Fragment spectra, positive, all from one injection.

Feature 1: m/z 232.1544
72.081=43
74.097=100
81.070=10 (C6H9+)
84.960=24
95.049=24 (C6H7O+)
99.044=23 (C5H7O2+)
101.023=9 (C4H5O3+)
109.065=19 (C7H9O+)
113.060=34 (C6H9O2+)
151.076=17 (C9H11O2+ (C2H11NO2 lost))
155.070=26 (C8H11O3+ (C3H11NO lost))
197.081=21
208.956=29
215.091=21
ID: The ion is C11H22NO4+. (p = 0.97). Eluted at 1.3 min.

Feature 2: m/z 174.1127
79.055=19 (C6H7+ (C2H9NO3 lost))
81.070=39 (C6H9+ (C2H7NO3 lost))
86.060=50
87.044=100 (C4H7O2+ (C4H9NO lost))
93.070=45 (C7H9+ (CH7NO3 lost))
97.065=58 (C6H9O+ (C2H7NO2 lost))
109.065=72 (C7H9O+ (CH7NO2 lost))
111.080=41 (C7H11O+ (CH5NO2 lost))
122.019=57
127.075=38 (C7H11O2+ (CH5NO lost))
137.060=88
139.075=98 (C8H11O2+ (H2O + NH3 lost))
150.014=99
157.086=58 (C8H13O3+ (NH3 lost))
ID: The ion is C8H16NO3+. (p = 1.00). Eluted at 1.1 min.

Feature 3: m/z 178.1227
55.935=1
58.066=19 (C3H8N+)
59.073=2
73.029=2
91.054=10 (C7H7+ (C4H9NO lost))
119.049=43 (C8H7O+ (C3H9N lost))
120.053=4
128.951=4
131.002=1
135.946=2
136.076=10 (C8H10NO+ (C3H6 lost))
146.961=2
149.012=3
178.123=100 (C11H16NO+ precursor)
ID: The ion is C11H16NO+. (p = 1.00). Eluted at 1.3 min.
Ranked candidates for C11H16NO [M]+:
- 0.34 (3-formylphenyl)methyl-trimethylazanium, C[N+](C)(C)Cc1cccc(C=O)c1
- 0.27 (2-formylphenyl)methyl-trimethylazanium, C[N+](C)(C)Cc1ccccc1C=O
- 0.16 trimethyl(phenacyl)azanium, C[N+](C)(C)CC(=O)c1ccccc1
- 0.04 (4-formylphenyl)methyl-trimethylazanium, C[N+](C)(C)Cc1ccc(C=O)cc1
- 0.19 other

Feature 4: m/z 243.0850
95.049=16 (C6H7O+)
123.044=20 (C7H7O2+)
137.060=19 (C8H9O2+)
140.047=59 (C7H8O3+•)
155.070=100 (C8H11O3+ (C3H4O3 lost))
165.055=28 (C9H9O3+ (C2H6O3 lost))
181.050=62 (C9H9O4+ (C2H6O2 lost))
193.050=34 (C10H9O4+ (CH6O2 lost))
197.049=21
207.065=21 (C11H11O4+ (2 H2O lost))
215.059=69
225.076=23 (C11H13O5+ (H2O lost))
233.070=17
243.087=22 (C11H15O6+ precursor)
ID: C11H15O6+; most likely C11H14O6 as [M+H]+. No structure assigned. (p = 0.96). Eluted at 1.3 min.
Ranked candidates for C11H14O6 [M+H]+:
- 0.48 2,3-dihydroxy-1-(4-hydroxy-3,5-dimethoxyphenyl)propan-1-one, COc1cc(C(=O)C(O)CO)cc(OC)c1O
- 0.04 methyl 2-hydroxy-2-(4-hydroxy-3,5-dimethoxyphenyl)acetate, COC(=O)C(O)c1cc(OC)c(O)c(OC)c1
- 0.48 other

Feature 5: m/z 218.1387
72.081=27
85.029=28 (C4H5O2+)
87.044=100 (C4H7O2+)
97.065=25 (C6H9O+)
111.044=32 (C6H7O2+)
123.080=33 (C8H11O+ (C2H9NO3 lost))
149.012=60
155.070=43 (C8H11O3+ (C2H9NO lost))
165.092=28 (C10H13O2+ (2 H2O + NH3 lost))
172.134=35 (C9H18NO2+ (CH2O2 lost))
173.081=39 (C8H13O4+ (C2H7N lost))
177.007=48
183.101=32 (C10H15O3+ (H2O + NH3 lost))
194.943=61
ID: The ion is C10H20NO4+. (p = 0.99). Eluted at 1.3 min.

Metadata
Organism or sample type: Homo sapiens
MS platform: Q Exactive
Study design: Untargeted metabolomics of samples from infants, covering stool, oral, arm skin swabs and colostrum collected over the first days to two weeks of life. The design allows comparison of body sites and of collection days, with solvent blanks and standard mixes as controls.
Extract: ethanol-water (9:1)
Time: day 2
Method: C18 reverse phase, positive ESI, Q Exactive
Material: feces
Keywords: SEED, untargeted metabolomics, fecal
MassIVE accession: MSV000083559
